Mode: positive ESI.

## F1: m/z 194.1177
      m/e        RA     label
  58.0657     20.03  C3H8N+
 107.0494      3.95  C7H7O+
 133.1010      3.71 C10H13+
 135.0441     61.77 C8H7O2+
 135.1170      4.51 C10H15+
 194.1177    100.00 C11H16NO2+ (precursor)
Interpretation: Composition C11H16NO2+; not identified further. Elutes at 343 s.
Chance of each structure for C11H16NO2 [M]+: (4-carboxyphenyl)methyl-trimethylazanium, C[N+](C)(C)Cc1ccc(C(=O)O)cc1, p=0.30; other, p=0.70

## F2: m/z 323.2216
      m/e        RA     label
  53.9325      4.11
  81.0703      7.46   C6H9+
  95.0856     12.36  C7H11+
 123.0441    100.00 C7H7O2+
 123.1166      6.13  C9H15+
 137.0594      5.70 C8H9O2+
 147.0760      4.91
 305.2112     54.83 C19H29O3+
 323.2240      8.23 C19H31O4+ (precursor)
Interpretation: Ion C19H31O4+, likely [M+H]+ of C19H30O4; structure open. Elutes at 343 s.
Chance of each structure for C19H30O4 [M+H]+: O=C(O)CCCCCCCCCCCCc1cc(O)cc(O)c1 (in silico), p=0.17; other, p=0.83

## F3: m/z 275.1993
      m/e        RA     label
  81.0701     22.03   C6H9+
  93.0700     21.36   C7H9+
  95.0856     29.30  C7H11+
 107.0855     21.41  C8H11+
 119.0857     19.79  C9H11+
 121.1013     22.08  C9H13+
 133.1014     25.29 C10H13+
 147.1171     36.72 C11H15+
 161.1328     31.76 C12H17+
 275.2006    100.00 C18H27O2+ (precursor)
Interpretation: Composition C18H27O2+; not identified further. Elutes at 344 s.

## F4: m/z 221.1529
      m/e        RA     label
  81.0701     17.75   C6H9+
  93.0700     17.86   C7H9+
 105.0700     19.12   C8H9+
 107.0856     37.13  C8H11+
 119.0857     20.29  C9H11+
 159.1171     22.36 C12H15+
 161.1327    100.00 C12H17+
 185.1329     18.66 C14H17+
 203.1433     38.40 C14H19O+
 221.1539     70.36 C14H21O2+ (precursor)
Interpretation: Composition C14H21O2+; not identified further. Elutes at 344 s.

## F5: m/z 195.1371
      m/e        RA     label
  81.0701     50.59   C6H9+
  93.0700     28.76   C7H9+
  95.0856     17.50  C7H11+
 107.0856     21.06  C8H11+
 135.0442     12.62
 135.1169    100.00 C10H15+
 149.1327     12.38 C11H17+
 159.1171     12.94 C12H15+
 177.1275     27.03 C12H17O+
 195.1383     14.05 C12H19O2+ (precursor)
Interpretation: Composition C12H19O2+; not identified further. Elutes at 344 s.

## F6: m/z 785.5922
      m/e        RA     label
 135.1169      7.46 C10H15+
 149.1327      6.72 C11H17+
 175.1485      7.04 C13H19+
 195.1381      6.82 C12H19O2+
 215.1796     10.78 C16H23+
 221.1539      6.82 C14H21O2+
 321.2578      7.22 C24H33+
 339.2685     14.53 C24H35O+
 357.2793    100.00 C24H37O2+
 358.2826     11.80
Interpretation: Composition C48H81O8+; not identified further. Elutes at 345 s.
Chance of each structure for C24H40O4 [2M+H]+: Deoxycholic acid, CC(CCC(=O)O)C1CCC2C3CCC4CC(O)CCC4(C)C3CC(O)C12C, p=0.30; ChenoDeoxyCholic acid, CC(CCC(=O)O)C1CCC2C3C(O)CC4CC(O)CCC4(C)C3CCC12C, p=0.13; Hyodeoxycholic acid, CC(CCC(=O)O)C1CCC2C3CC(O)C4CC(O)CCC4(C)C3CCC12C, p=0.05; CC(CCC(=O)O)C1CCC2C3CCC4CC(O)CCC4(C)C3C(O)CC12C, p=0.04; 1beta,3alpha-Dihydroxy-5beta-cholan-24-oic Acid, CC(CCC(=O)O)C1CCC2C3CCC4CC(O)CC(O)C4(C)C3CCC12C, p=0.03; other, p=0.45

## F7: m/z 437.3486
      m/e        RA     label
  70.0655     28.49  C4H8N+
  81.0702      6.08   C6H9+
 112.0871     13.73 C5H10N3+
 115.0867     11.66 C5H11N2O+
 116.0707     19.78 C5H10NO2+
 158.0926     38.18 C6H12N3O2+
 175.1192     23.61 C6H15N4O2+
 378.3004      8.88 C23H40NO3+
 420.3227      7.77 C24H42N3O3+
 437.3491    100.00 C24H45N4O3+ (precursor)
Interpretation: Ion C24H45N4O3+, likely [M+H]+ of C24H44N4O3; structure open. Class: Carboxylic acids and derivatives. Elutes at 350 s.

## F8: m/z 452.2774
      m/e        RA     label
  62.0604     31.32 C2H8NO+
  69.0707      6.51   C5H9+
  86.0967     23.88
  95.0856      7.56  C7H11+
 100.0757      9.66 C5H10NO+
 104.1071     19.92
 135.1171      5.19 C10H15+
 155.0103      7.37 C3H8O5P+
 311.2575    100.00 C19H35O3+
 312.2612      5.26
Interpretation: [M+H]+ of LPE 16:1, C21H42NO7P (rule-based lipid annotation). The chain is known only by its carbons and double bonds. Elutes at 352 s.

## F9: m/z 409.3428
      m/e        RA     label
  84.0809    100.00 C5H10N+
 130.0863     10.28 C6H12NO2+
 147.1131      7.46 C6H15N2O2+
 346.3097      5.00 C23H40NO+
 409.3440     13.49 C24H45N2O3+ (precursor)
Interpretation: Ion C24H45N2O3+, likely [M+H]+ of C24H44N2O3; structure open. Elutes at 353 s.

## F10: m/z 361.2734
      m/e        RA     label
  67.0546     51.17   C5H7+
  79.0545     41.75   C6H7+
  81.0699     58.79   C6H9+
  91.0544     61.43   C7H7+
  93.0699     60.06   C7H9+
  95.0854     67.58  C7H11+
 105.0701     53.66   C8H9+
 119.0857     47.44  C9H11+
 133.1010     33.79 C10H13+
 137.0600    100.00 C8H9O2+
Interpretation: Composition C23H37O3+; not identified further. Elutes at 355 s.

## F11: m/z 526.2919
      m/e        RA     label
  67.0546     24.28   C5H7+
  79.0545     21.18   C6H7+
  81.0701     23.75   C6H9+
  91.0541     24.29   C7H7+
  93.0700     24.84   C7H9+
  95.0856     20.50  C7H11+
 105.0699     16.88   C8H9+
 119.0856     17.20  C9H11+
 131.0857     16.89 C10H11+
 385.2740    100.00 C25H37O3+
Interpretation: lysophosphatidylethanolamine; LPE 22:6; C27H44NO7P; [M+H]+. Elutes at 357 s.

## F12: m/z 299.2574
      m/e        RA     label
  57.0341     16.89  C3H5O+
  57.0703     55.42   C4H9+
  67.0546     16.74   C5H7+
  69.0703     22.60   C5H9+
  71.0858     47.83  C5H11+
  81.0701     32.08   C6H9+
  83.0858     16.43  C6H11+
  95.0856     38.72  C7H11+
 109.1013     19.71  C8H13+
 299.2576    100.00 C18H35O3+ (precursor)
Interpretation: The ion is best explained as C18H35O3+. Elutes at 357 s.

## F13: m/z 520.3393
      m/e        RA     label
  60.0812      7.13 C3H10N+
  86.0965     23.96 C5H12N+
  87.0997      5.69
 104.1070     96.24 C5H14NO+
 105.1103     24.29
 124.9998      9.01 C2H6O4P+
 184.0733    100.00 C5H15NO4P+
 185.0769     26.95
 186.0777      6.85
Interpretation: lysophosphatidylcholine; LPC 18:2; C26H50NO7P; [M+H]+. Elutes at 361 s.

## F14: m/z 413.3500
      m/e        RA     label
  70.0655     29.93  C4H8N+
  95.0856     12.48  C7H11+
 112.0869     12.52 C5H10N3+
 116.0709     21.04 C5H10NO2+
 158.0923     35.50 C6H12N3O2+
 175.1195     21.50 C6H15N4O2+
 354.3011      6.48 C21H40NO3+
 395.3674     10.73
 396.3227     15.47 C22H42N3O3+
 413.3466    100.00 C22H45N4O3+ (precursor)
Interpretation: Formula C22H44N4O3, ion [M+H]+. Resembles C16:0 N-Acyl Arginine (C(CC)CCCCCCCCCCCCC(=O)NC(CCCNC(=N)N)C(=O)O) but not peak for peak; possibly an isomer. The spectrum does not place double bonds or branches. Elutes at 361 s.

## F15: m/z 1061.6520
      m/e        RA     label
  86.0965     15.15 C5H12N+
 104.1071    100.00 C5H14NO+
 146.9819      7.47 C2H5NaO4P+
 483.2491     22.75
 542.3237     14.54
Interpretation: Composition C52H100N2NaO14P2+; not identified further. Elutes at 363 s.

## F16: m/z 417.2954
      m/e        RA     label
  60.0448      7.46 C2H6NO+
 106.0499     37.89 C3H8NO3+
 116.0344     17.35 C4H6NO3+
 145.0609    100.00 C5H9N2O3+
 237.2213     14.65 C16H29O+
 266.2480      7.44 C17H32NO+
 284.2588      4.59 C17H34NO2+
 312.2531     14.65 C18H34NO3+
 381.2754     10.44 C21H37N2O4+
 399.2844     15.87 C21H39N2O5+
Interpretation: Ion C21H41N2O6+, likely [M+H]+ of C21H40N2O6; structure open. Class: Carboxylic acids and derivatives. Elutes at 364 s.
Chance of each structure for C21H40N2O6 [M+H]+: CCCCCCCCCCCCCC(O)CC(=O)NCC(=O)NC(CO)C(=O)O (in silico), p=0.15; CC(C)CCCCCCCCCCC(O)CC(=O)NCC(=O)NC(CO)C(=O)O (in silico), p=0.06; other, p=0.79

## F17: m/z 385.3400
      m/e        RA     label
  84.0810    100.00 C5H10N+
 130.0865     10.74 C6H12NO2+
 147.1128      6.11 C6H15N2O2+
 322.3105      7.07 C21H40NO+
 385.3428     15.22 C22H45N2O3+ (precursor)
Interpretation: Ion C22H45N2O3+, likely [M+H]+ of C22H44N2O3; structure open. Elutes at 364 s.
Chance of each structure for C22H44N2O3 [M+H]+: 2-amino-6-(hexadecanoylamino)hexanoic acid, CCCCCCCCCCCCCCCC(=O)NCCCCC(N)C(=O)O, p=0.18; Lys-C16:0, CCCCCCCCCCCCCCCC(=O)NC(CCCCN)C(=O)O, p=0.12; other, p=0.70

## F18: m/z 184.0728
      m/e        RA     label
  60.0812     13.45 C3H10N+
  86.0966     61.47 C5H12N+
 124.9999     39.65 C2H6O4P+
 184.0735    100.00 C5H15NO4P+ (precursor)
Interpretation: Composition C5H15NO4P+; not identified further. Elutes at 367 s.

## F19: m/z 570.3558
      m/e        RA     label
  86.0965     20.25 C5H12N+
 104.1070     23.94 C5H14NO+
 184.0735    100.00 C5H15NO4P+
Interpretation: Fragments are those of a lysophosphatidylcholine. Mass fits LPC 22:5, C30H52NO7P, as [M+H]+. Elutes at 367 s.

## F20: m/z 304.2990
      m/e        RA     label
  58.0657     14.53  C3H8N+
  91.0543     58.84   C7H7+
 212.2375     27.93 C14H30N+
 304.2995    100.00 C21H38N+ (precursor)
Interpretation: Benzododecinium, CCCCCCCCCCCC[N+](C)(C)Cc1ccccc1 or a close isomer (C21H38N, [M]+). Class: Benzene and substituted derivatives. Elutes at 368 s.
Chance of each structure for C21H38N [M]+: Benzododecinium, CCCCCCCCCCCC[N+](C)(C)Cc1ccccc1, p=0.96; other, p=0.04

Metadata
Organism or sample type: Mus musculus
Acquired on: Q Exactive
Preparation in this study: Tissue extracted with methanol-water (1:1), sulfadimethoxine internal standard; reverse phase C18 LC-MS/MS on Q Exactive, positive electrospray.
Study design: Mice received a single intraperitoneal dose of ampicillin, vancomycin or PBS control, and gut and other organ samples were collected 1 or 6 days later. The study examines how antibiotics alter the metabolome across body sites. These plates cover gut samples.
Extract: methanol-water (1:1)
Method: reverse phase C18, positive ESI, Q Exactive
Study: ABX 3D Mouse Plates 1-16
MassIVE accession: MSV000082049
